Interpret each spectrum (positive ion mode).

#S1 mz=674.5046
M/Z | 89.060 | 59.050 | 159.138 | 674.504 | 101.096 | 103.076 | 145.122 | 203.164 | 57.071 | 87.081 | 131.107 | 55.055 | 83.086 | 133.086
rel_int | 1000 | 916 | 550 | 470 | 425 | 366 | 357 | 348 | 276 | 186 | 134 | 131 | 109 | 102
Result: Likely formula C33H68O12 ([M+NH4]+, ion C33H72NO12+). Class: Organooxygen compounds. Retention 144 s.
Annotated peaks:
  m/z 55.055 C4H7+
  m/z 57.071 C4H9+
  m/z 59.050 C3H7O+
  m/z 83.086 C6H11+
  m/z 87.081 C5H11O+
  m/z 89.060 C4H9O2+
  m/z 101.096 C6H13O+
  m/z 103.076 C5H11O2+
  m/z 131.107 C7H15O2+
  m/z 133.086 C6H13O3+
  m/z 145.122 C8H17O2+
  m/z 159.138 C9H19O2+
  m/z 203.164 C11H23O3+
  m/z 674.504 C33H72NO12+ precursor

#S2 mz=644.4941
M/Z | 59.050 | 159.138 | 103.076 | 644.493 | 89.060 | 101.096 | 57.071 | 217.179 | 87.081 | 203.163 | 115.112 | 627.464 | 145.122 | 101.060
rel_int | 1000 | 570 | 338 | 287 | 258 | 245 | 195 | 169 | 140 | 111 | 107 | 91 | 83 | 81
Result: Likely formula C32H66O11 ([M+NH4]+, ion C32H70NO11+). Class: Organooxygen compounds. Retention 164 s.
Annotated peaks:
  m/z 57.071 C4H9+
  m/z 59.050 C3H7O+
  m/z 87.081 C5H11O+
  m/z 89.060 C4H9O2+
  m/z 101.060 C5H9O2+
  m/z 101.096 C6H13O+
  m/z 103.076 C5H11O2+
  m/z 115.112 C7H15O+
  m/z 145.122 C8H17O2+
  m/z 159.138 C9H19O2+
  m/z 644.493 C32H70NO11+ precursor

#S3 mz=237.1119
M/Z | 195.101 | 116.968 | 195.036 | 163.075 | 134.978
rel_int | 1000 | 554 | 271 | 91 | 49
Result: Ion formula C13H17O4+; adduct and structure open. Retention 142 s.
Annotated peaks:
  m/z 163.075 C10H11O2+
  m/z 195.101 C11H15O3+

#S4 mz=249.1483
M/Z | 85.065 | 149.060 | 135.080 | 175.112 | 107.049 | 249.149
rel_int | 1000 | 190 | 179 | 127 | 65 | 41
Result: Ion formula C15H21O3+; adduct and structure open. Retention 135 s.
Annotated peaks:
  m/z 85.065 C5H9O+
  m/z 107.049 C7H7O+
  m/z 135.080 C9H11O+
  m/z 149.060 C9H9O2+
  m/z 175.112 C12H15O+
  m/z 249.149 C15H21O3+ precursor

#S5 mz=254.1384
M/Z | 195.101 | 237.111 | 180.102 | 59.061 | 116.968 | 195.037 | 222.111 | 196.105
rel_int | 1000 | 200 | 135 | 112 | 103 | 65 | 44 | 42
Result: Ion formula C13H20NO4+; adduct and structure open. This ion alone may not settle the call. Retention 144 s.
Annotated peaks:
  m/z 180.102 C10H14NO2+
  m/z 195.101 C11H15O3+

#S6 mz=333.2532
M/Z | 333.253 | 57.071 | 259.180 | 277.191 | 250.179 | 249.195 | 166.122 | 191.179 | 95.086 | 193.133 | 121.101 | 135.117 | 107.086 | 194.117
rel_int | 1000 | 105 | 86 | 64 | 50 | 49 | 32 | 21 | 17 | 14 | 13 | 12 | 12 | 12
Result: Likely formula C20H32N2O2 ([M+H]+, ion C20H33N2O2+). Class: Benzene and substituted derivatives. Retention 148 s.
Chance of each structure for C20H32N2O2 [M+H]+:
  CC(C)(C)C(=O)Nc1cc(NC(=O)C(C)(C)C)cc(C(C)(C)C)c1 (in silico) 20%
  other 80%
Annotated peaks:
  m/z 57.071 C4H9+
  m/z 95.086 C7H11+
  m/z 107.086 C8H11+
  m/z 121.101 C9H13+
  m/z 135.117 C10H15+
  m/z 191.179 C14H23+
  m/z 194.117 C11H16NO2+
  m/z 259.180 C16H23N2O+
  m/z 277.191 C16H25N2O2+
  m/z 333.253 C20H33N2O2+ precursor

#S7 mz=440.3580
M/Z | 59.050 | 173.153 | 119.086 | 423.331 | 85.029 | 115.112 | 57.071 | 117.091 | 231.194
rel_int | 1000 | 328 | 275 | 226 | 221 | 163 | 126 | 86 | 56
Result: Likely formula C22H46O7 ([M+NH4]+, ion C22H50NO7+). Class: Organooxygen compounds. Retention 166 s.
Chance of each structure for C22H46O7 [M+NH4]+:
  CCCCOCC(C)OCC(C)OCC(C)OCC(C)OCC(C)OCC(C)O 29%
  CCCCOC(C)COC(C)COC(C)COC(C)COC(C)COC(C)CO 18%
  CC(C)COC(C)COC(C)COC(C)COC(C)COC(C)COC(C)CO 4%
  other 49%
Annotated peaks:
  m/z 57.071 C4H9+
  m/z 59.050 C3H7O+
  m/z 85.029 C4H5O2+
  m/z 115.112 C7H15O+
  m/z 117.091 C6H13O2+
  m/z 119.086 C9H11+
  m/z 173.153 C10H21O2+
  m/z 423.331 C22H47O7+

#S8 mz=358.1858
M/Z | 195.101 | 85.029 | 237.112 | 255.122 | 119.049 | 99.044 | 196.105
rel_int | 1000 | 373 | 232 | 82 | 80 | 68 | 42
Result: Ion formula C17H28NO7+; adduct and structure open. Retention 143 s.
Annotated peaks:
  m/z 85.029 C4H5O2+
  m/z 99.044 C5H7O2+
  m/z 119.049 C8H7O+
  m/z 195.101 C11H15O3+

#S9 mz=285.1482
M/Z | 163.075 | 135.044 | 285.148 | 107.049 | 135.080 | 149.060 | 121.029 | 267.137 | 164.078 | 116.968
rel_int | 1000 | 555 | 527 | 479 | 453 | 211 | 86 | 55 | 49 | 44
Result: Likely formula C18H20O3 ([M+H]+, ion C18H21O3+). Retention 146 s.
Chance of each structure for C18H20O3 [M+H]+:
  1,2-bis(4-ethoxyphenyl)ethanone, CCOc1ccc(CC(=O)c2ccc(OCC)cc2)cc1 16%
  2,2-bis(4-ethoxyphenyl)acetaldehyde, CCOc1ccc(C(C=O)c2ccc(OCC)cc2)cc1 9%
  other 75%
Annotated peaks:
  m/z 107.049 C7H7O+
  m/z 121.029 C7H5O2+
  m/z 135.044 C8H7O2+
  m/z 135.080 C9H11O+
  m/z 149.060 C9H9O2+
  m/z 163.075 C10H11O2+
  m/z 285.148 C18H21O3+ precursor

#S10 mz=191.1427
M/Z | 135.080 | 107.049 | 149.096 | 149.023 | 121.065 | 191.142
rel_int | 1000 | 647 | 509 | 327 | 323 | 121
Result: Ion formula C13H19O+; adduct and structure open. Retention 141 s.
Annotated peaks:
  m/z 107.049 C7H7O+
  m/z 121.065 C8H9O+
  m/z 135.080 C9H11O+
  m/z 149.096 C10H13O+
  m/z 191.142 C13H19O+ precursor

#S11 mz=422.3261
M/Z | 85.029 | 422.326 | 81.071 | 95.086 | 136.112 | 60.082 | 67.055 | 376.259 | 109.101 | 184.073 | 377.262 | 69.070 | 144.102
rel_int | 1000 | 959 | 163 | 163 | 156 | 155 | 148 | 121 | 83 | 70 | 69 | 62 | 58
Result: Ion formula C25H44NO4+; adduct and structure open. Class: Fatty Acyls. Retention 171 s.
Annotated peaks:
  m/z 60.082 C3H10N+
  m/z 67.055 C5H7+
  m/z 69.070 C5H9+
  m/z 81.071 C6H9+
  m/z 85.029 C4H5O2+
  m/z 95.086 C7H11+
  m/z 109.101 C8H13+
  m/z 136.112 C9H14N+
  m/z 144.102 C7H14NO2+
  m/z 422.326 C25H44NO4+ precursor

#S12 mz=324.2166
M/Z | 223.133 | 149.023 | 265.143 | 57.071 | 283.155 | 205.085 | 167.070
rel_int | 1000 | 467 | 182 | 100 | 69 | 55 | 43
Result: Likely formula C18H26O4 ([M+NH4]+, ion C18H30NO4+). Retention 174 s.
Annotated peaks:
  m/z 57.071 C4H9+
  m/z 149.023 C8H5O3+
  m/z 167.070 C9H11O3+
  m/z 223.133 C13H19O3+

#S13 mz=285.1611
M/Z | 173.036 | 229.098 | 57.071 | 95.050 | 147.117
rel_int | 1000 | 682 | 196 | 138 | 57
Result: Likely formula C15H25O3P ([M+H]+, ion C15H26O3P+). Class: Benzene and substituted derivatives. Retention 178 s.
Chance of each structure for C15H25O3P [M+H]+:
  (2,4-ditert-butylphenoxy)-methylphosphinic acid, CC(C)(C)c1ccc(OP(C)(=O)O)c(C(C)(C)C)c1 32%
  (2,4-ditert-butylphenyl) methyl hydrogen phosphite, COP(O)Oc1ccc(C(C)(C)C)cc1C(C)(C)C 18%
  other 50%
Annotated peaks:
  m/z 57.071 C4H9+
  m/z 147.117 C11H15+
  m/z 173.036 C7H10O3P+
  m/z 229.098 C11H18O3P+

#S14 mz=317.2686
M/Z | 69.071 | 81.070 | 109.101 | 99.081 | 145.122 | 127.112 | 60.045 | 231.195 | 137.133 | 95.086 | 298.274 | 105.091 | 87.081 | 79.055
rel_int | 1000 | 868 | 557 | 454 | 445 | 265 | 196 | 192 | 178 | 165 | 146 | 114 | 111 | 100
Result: Ion formula C18H37O4+; adduct and structure open. Retention 163 s.
Annotated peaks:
  m/z 69.071 C5H9+
  m/z 79.055 C6H7+
  m/z 81.070 C6H9+
  m/z 87.081 C5H11O+
  m/z 95.086 C7H11+
  m/z 99.081 C6H11O+
  m/z 105.091 C5H13O2+
  m/z 109.101 C8H13+
  m/z 127.112 C8H15O+
  m/z 137.133 C10H17+
  m/z 145.122 C8H17O2+

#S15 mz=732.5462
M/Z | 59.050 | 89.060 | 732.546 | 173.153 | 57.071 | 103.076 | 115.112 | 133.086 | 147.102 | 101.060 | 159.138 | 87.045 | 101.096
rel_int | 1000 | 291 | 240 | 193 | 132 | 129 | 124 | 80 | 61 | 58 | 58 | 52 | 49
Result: Likely formula C36H74O13 ([M+NH4]+, ion C36H78NO13+). Class: Organooxygen compounds. Retention 159 s.
Annotated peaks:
  m/z 57.071 C4H9+
  m/z 59.050 C3H7O+
  m/z 87.045 C4H7O2+
  m/z 89.060 C4H9O2+
  m/z 101.060 C5H9O2+
  m/z 101.096 C6H13O+
  m/z 103.076 C5H11O2+
  m/z 115.112 C7H15O+
  m/z 133.086 C6H13O3+
  m/z 147.102 C7H15O3+
  m/z 159.138 C9H19O2+
  m/z 173.153 C10H21O2+
  m/z 732.546 C36H78NO13+ precursor

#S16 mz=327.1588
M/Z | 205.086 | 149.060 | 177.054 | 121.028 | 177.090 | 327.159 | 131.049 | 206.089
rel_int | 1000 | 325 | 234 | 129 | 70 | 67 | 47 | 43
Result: Likely formula C20H22O4 ([M+H]+, ion C20H23O4+). Class: Organooxygen compounds. Retention 140 s.
Chance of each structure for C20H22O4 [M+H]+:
  CCOc1ccc(C(=O)CCC(=O)c2ccc(OCC)cc2)cc1 (in silico) 21%
  other 79%
Annotated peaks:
  m/z 121.028 C7H5O2+
  m/z 131.049 C9H7O+
  m/z 149.060 C9H9O2+
  m/z 177.054 C10H9O3+
  m/z 205.086 C12H13O3+
  m/z 327.159 C20H23O4+ precursor

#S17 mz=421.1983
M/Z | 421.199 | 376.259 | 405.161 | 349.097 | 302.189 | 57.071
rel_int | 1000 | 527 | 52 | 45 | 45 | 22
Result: No annotation. Retention 155 s.

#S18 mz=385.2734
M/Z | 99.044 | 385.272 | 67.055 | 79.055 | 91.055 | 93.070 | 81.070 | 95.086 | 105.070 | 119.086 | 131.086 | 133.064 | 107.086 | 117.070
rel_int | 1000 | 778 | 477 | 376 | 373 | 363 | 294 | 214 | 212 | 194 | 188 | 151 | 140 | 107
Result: Ion formula C25H37O3+; adduct and structure open. Retention 159 s.
Annotated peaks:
  m/z 67.055 C5H7+
  m/z 79.055 C6H7+
  m/z 81.070 C6H9+
  m/z 91.055 C7H7+
  m/z 93.070 C7H9+
  m/z 95.086 C7H11+
  m/z 99.044 C5H7O2+
  m/z 105.070 C8H9+
  m/z 107.086 C8H11+
  m/z 117.070 C9H9+
  m/z 119.086 C9H11+
  m/z 131.086 C10H11+
  m/z 133.064 C9H9O+
  m/z 385.272 C25H37O3+ precursor

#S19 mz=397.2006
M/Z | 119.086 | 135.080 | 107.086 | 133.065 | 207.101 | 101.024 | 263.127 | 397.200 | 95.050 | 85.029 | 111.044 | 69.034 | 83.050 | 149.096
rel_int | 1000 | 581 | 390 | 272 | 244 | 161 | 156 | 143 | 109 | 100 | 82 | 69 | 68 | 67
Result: Ion formula probably C24H29O5+. Retention 170 s.
Annotated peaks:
  m/z 69.034 C4H5O+
  m/z 83.050 C5H7O+
  m/z 85.029 C4H5O2+
  m/z 95.050 C6H7O+
  m/z 101.024 C4H5O3+
  m/z 107.086 C8H11+
  m/z 111.044 C6H7O2+
  m/z 119.086 C9H11+
  m/z 133.065 C9H9O+
  m/z 135.080 C9H11O+
  m/z 149.096 C10H13O+
  m/z 207.101 C12H15O3+
  m/z 397.200 C24H29O5+ precursor

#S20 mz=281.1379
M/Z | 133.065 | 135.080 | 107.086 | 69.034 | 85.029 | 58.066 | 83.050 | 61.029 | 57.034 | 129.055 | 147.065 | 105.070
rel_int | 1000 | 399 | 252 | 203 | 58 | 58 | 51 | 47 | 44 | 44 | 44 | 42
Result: Ion formula C15H21O5+; adduct and structure open. Retention 142 s.
Annotated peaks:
  m/z 57.034 C3H5O+
  m/z 61.029 C2H5O2+
  m/z 69.034 C4H5O+
  m/z 83.050 C5H7O+
  m/z 85.029 C4H5O2+
  m/z 105.070 C8H9+
  m/z 107.086 C8H11+
  m/z 129.055 C6H9O3+
  m/z 133.065 C9H9O+
  m/z 135.080 C9H11O+
  m/z 147.065 C6H11O4+

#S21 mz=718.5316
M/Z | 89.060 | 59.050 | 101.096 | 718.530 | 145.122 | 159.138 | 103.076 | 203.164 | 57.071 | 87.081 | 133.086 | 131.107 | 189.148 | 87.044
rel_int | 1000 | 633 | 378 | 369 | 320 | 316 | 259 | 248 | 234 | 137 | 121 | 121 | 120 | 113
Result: Likely formula C35H72O13 ([M+NH4]+, ion C35H76NO13+). Class: Organooxygen compounds. Retention 139 s.
Annotated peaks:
  m/z 57.071 C4H9+
  m/z 59.050 C3H7O+
  m/z 87.044 C4H7O2+
  m/z 87.081 C5H11O+
  m/z 89.060 C4H9O2+
  m/z 101.096 C6H13O+
  m/z 103.076 C5H11O2+
  m/z 131.107 C7H15O2+
  m/z 133.086 C6H13O3+
  m/z 145.122 C8H17O2+
  m/z 159.138 C9H19O2+
  m/z 189.148 C10H21O3+
  m/z 203.164 C11H23O3+
  m/z 718.530 C35H76NO13+ precursor

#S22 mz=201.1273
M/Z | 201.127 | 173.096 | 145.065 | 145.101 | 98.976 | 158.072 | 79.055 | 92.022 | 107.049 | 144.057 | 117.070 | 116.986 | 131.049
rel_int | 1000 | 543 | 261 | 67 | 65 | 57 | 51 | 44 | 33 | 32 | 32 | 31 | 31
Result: Ion formula C14H17O+; adduct and structure open. Retention 139 s.
Chance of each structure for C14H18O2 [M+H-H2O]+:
  3-(4-ethoxyphenyl)cyclohex-2-en-1-ol, CCOc1ccc(C2=CC(O)CCC2)cc1 6%
  cyclopenten-1-yl-(4-ethoxyphenyl)methanol, CCOc1ccc(C(O)C2=CCCC2)cc1 5%
  6-(4-ethoxyphenyl)bicyclo[3.1.0]hexan-6-ol, CCOc1ccc(C2(O)C3CCCC32)cc1 3%
  1-(4-ethoxyphenyl)cyclohex-2-en-1-ol, CCOc1ccc(C2(O)C=CCCC2)cc1 3%
  other 83%
Annotated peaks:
  m/z 79.055 C6H7+
  m/z 107.049 C7H7O+
  m/z 117.070 C9H9+
  m/z 131.049 C9H7O+
  m/z 145.065 C10H9O+
  m/z 145.101 C11H13+
  m/z 158.072 C11H10O+•
  m/z 173.096 C12H13O+
  m/z 201.127 C14H17O+ precursor

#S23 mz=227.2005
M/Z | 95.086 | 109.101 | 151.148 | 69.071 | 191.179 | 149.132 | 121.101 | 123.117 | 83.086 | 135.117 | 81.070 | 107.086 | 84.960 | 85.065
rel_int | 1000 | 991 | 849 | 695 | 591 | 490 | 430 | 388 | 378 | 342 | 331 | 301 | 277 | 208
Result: Likely formula C14H26O2 ([M+H]+, ion C14H27O2+). Retention 136 s.
Annotated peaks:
  m/z 69.071 C5H9+
  m/z 81.070 C6H9+
  m/z 83.086 C6H11+
  m/z 85.065 C5H9O+
  m/z 95.086 C7H11+
  m/z 107.086 C8H11+
  m/z 109.101 C8H13+
  m/z 121.101 C9H13+
  m/z 123.117 C9H15+
  m/z 149.132 C11H17+
  m/z 151.148 C11H19+
  m/z 191.179 C14H23+

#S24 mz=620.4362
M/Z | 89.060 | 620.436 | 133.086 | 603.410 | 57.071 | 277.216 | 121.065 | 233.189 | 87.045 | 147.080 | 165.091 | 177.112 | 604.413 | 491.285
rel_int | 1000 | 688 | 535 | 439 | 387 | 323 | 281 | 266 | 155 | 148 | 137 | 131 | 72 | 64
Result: Likely formula C32H58O10 ([M+NH4]+, ion C32H62NO10+). Retention 168 s.
Chance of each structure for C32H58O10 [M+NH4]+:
  Igepal CA, CC(C)(C)CC(C)(C)c1ccc(OCCOCCOCCOCCOCCOCCOCCOCCOCCO)cc1 48%
  CCCCCCCCc1ccc(OCCOCCOCCOCCOCCOCCOCCOCCOCCO)cc1 10%
  other 42%
Annotated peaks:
  m/z 57.071 C4H9+
  m/z 87.045 C4H7O2+
  m/z 89.060 C4H9O2+
  m/z 121.065 C8H9O+
  m/z 133.086 C6H13O3+
  m/z 147.080 C10H11O+
  m/z 165.091 C10H13O2+
  m/z 177.112 C8H17O4+
  m/z 491.285 C24H43O10+
  m/z 603.410 C32H59O10+
  m/z 620.436 C32H62NO10+ precursor

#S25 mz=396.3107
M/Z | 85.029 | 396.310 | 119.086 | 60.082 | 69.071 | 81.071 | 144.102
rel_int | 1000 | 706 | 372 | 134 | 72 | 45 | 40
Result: Ion formula C23H42NO4+; adduct and structure open. Class: Fatty Acyls. Retention 153 s.
Annotated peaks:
  m/z 60.082 C3H10N+
  m/z 69.071 C5H9+
  m/z 81.071 C6H9+
  m/z 85.029 C4H5O2+
  m/z 119.086 C9H11+
  m/z 144.102 C7H14NO2+
  m/z 396.310 C23H42NO4+ precursor

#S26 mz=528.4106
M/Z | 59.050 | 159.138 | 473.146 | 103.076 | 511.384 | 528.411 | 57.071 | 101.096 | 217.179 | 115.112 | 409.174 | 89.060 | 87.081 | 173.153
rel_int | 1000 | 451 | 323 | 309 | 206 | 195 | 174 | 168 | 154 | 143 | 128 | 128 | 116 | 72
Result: Likely formula C26H54O9 ([M+NH4]+, ion C26H58NO9+). Class: Organooxygen compounds. Retention 149 s.
Annotated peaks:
  m/z 57.071 C4H9+
  m/z 59.050 C3H7O+
  m/z 87.081 C5H11O+
  m/z 89.060 C4H9O2+
  m/z 101.096 C6H13O+
  m/z 103.076 C5H11O2+
  m/z 115.112 C7H15O+
  m/z 159.138 C9H19O2+
  m/z 173.153 C10H21O2+
  m/z 217.179 C12H25O3+
  m/z 511.384 C26H55O9+
  m/z 528.411 C26H58NO9+ precursor

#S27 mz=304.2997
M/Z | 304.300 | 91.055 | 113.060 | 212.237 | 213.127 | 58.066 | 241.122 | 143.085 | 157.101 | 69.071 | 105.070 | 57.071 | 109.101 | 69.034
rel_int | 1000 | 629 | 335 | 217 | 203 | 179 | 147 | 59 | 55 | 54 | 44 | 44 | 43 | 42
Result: Benzododecinium, CCCCCCCCCCCC[N+](C)(C)Cc1ccccc1 or a close isomer (C21H38N, [M]+). Class: Benzene and substituted derivatives. Retention 156 s.
Chance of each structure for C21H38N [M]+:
  Benzododecinium, CCCCCCCCCCCC[N+](C)(C)Cc1ccccc1 46%
  other 54%
Annotated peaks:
  m/z 57.071 C4H9+
  m/z 58.066 C3H8N+
  m/z 69.071 C5H9+
  m/z 91.055 C7H7+
  m/z 105.070 C8H9+
  m/z 109.101 C8H13+
  m/z 212.237 C14H30N+
  m/z 304.300 C21H38N+ precursor

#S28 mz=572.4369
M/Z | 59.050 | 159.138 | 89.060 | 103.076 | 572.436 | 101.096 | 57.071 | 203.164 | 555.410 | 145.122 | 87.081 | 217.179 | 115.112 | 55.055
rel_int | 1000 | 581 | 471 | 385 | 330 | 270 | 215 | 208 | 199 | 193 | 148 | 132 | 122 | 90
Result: Likely formula C28H58O10 ([M+NH4]+, ion C28H62NO10+). Class: Organooxygen compounds. Retention 143 s.
Annotated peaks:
  m/z 55.055 C4H7+
  m/z 57.071 C4H9+
  m/z 59.050 C3H7O+
  m/z 87.081 C5H11O+
  m/z 89.060 C4H9O2+
  m/z 101.096 C6H13O+
  m/z 103.076 C5H11O2+
  m/z 115.112 C7H15O+
  m/z 145.122 C8H17O2+
  m/z 159.138 C9H19O2+
  m/z 203.164 C11H23O3+
  m/z 217.179 C12H25O3+
  m/z 555.410 C28H59O10+
  m/z 572.436 C28H62NO10+ precursor

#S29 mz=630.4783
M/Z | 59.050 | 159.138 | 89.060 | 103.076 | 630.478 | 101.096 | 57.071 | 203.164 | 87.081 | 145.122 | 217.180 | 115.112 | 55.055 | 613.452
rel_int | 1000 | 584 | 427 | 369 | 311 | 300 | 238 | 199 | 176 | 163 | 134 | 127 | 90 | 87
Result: Likely formula C31H64O11 ([M+NH4]+, ion C31H68NO11+). Class: Organooxygen compounds. Retention 150 s.
Annotated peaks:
  m/z 55.055 C4H7+
  m/z 57.071 C4H9+
  m/z 59.050 C3H7O+
  m/z 87.081 C5H11O+
  m/z 89.060 C4H9O2+
  m/z 101.096 C6H13O+
  m/z 103.076 C5H11O2+
  m/z 115.112 C7H15O+
  m/z 145.122 C8H17O2+
  m/z 159.138 C9H19O2+
  m/z 203.164 C11H23O3+
  m/z 217.180 C12H25O3+
  m/z 613.452 C31H65O11+
  m/z 630.478 C31H68NO11+ precursor

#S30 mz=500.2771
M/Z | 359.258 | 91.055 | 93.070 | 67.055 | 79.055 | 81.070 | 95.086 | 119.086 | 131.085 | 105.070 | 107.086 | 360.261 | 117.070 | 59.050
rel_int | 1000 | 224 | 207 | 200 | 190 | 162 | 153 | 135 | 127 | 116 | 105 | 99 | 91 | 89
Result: Lipid: LPE 20:5 (C25H42NO7P, [M+H]+). Double-bond position and branching are not determined. Retention 162 s.
Annotated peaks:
  m/z 59.050 C3H7O+
  m/z 67.055 C5H7+
  m/z 79.055 C6H7+
  m/z 81.070 C6H9+
  m/z 91.055 C7H7+
  m/z 93.070 C7H9+
  m/z 95.086 C7H11+
  m/z 105.070 C8H9+
  m/z 107.086 C8H11+
  m/z 117.070 C9H9+
  m/z 119.086 C9H11+
  m/z 131.085 C10H11+

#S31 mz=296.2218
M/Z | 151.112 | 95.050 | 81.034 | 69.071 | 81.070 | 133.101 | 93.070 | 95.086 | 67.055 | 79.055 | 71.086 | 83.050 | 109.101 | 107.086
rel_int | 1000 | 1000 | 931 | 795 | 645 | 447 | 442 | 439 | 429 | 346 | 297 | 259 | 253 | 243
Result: Ion formula C17H30NO3+; adduct and structure open. Retention 178 s.
Annotated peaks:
  m/z 67.055 C5H7+
  m/z 69.071 C5H9+
  m/z 71.086 C5H11+
  m/z 79.055 C6H7+
  m/z 81.034 C5H5O+
  m/z 81.070 C6H9+
  m/z 83.050 C5H7O+
  m/z 93.070 C7H9+
  m/z 95.050 C6H7O+
  m/z 95.086 C7H11+
  m/z 107.086 C8H11+
  m/z 109.101 C8H13+
  m/z 133.101 C10H13+
  m/z 151.112 C10H15O+

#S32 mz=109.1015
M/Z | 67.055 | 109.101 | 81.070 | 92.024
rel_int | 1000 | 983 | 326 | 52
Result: Ion formula C8H13+; adduct and structure open. Retention 139 s.
Annotated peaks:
  m/z 67.055 C5H7+
  m/z 81.070 C6H9+
  m/z 109.101 C8H13+ precursor

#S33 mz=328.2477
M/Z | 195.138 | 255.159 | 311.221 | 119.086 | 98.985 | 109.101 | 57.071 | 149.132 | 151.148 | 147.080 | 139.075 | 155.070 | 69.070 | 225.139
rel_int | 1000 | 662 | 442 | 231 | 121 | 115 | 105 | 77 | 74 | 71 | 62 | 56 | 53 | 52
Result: Likely formula C18H30O4 ([M+NH4]+, ion C18H34NO4+). Retention 174 s.
Annotated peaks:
  m/z 57.071 C4H9+
  m/z 69.070 C5H9+
  m/z 109.101 C8H13+
  m/z 119.086 C9H11+
  m/z 139.075 C8H11O2+
  m/z 147.080 C10H11O+
  m/z 149.132 C11H17+
  m/z 151.148 C11H19+
  m/z 155.070 C8H11O3+
  m/z 195.138 C12H19O2+
  m/z 255.159 C14H23O4+

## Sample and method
Sample origin: Homo sapiens
MS platform: Q-Exactive MS
Study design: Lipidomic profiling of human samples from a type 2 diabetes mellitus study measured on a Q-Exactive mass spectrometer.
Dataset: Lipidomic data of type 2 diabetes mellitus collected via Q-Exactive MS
Tags: metabolomics
MassIVE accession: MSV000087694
